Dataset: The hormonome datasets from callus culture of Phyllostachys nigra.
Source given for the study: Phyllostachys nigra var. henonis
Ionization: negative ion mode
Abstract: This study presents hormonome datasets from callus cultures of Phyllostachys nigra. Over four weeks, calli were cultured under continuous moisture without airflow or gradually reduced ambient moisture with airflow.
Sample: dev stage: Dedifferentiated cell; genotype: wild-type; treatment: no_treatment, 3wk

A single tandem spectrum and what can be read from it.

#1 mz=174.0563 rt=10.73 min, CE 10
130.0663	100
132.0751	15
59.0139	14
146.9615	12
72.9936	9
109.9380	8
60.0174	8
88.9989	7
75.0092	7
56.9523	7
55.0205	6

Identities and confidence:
1 (174.0563): Ion C10H8NO2-, likely [M-H]- of C10H9NO2; structure open. Estimated probability 0.95.
Candidates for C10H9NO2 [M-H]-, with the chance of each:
0.37 Indole-3-acetic acid, O=C(O)Cc1c[nH]c2ccccc12
0.04 2-(5H-indol-2-yl)acetic acid, O=C(O)CC1=CC2=CCC=CC2=N1
0.59 something else
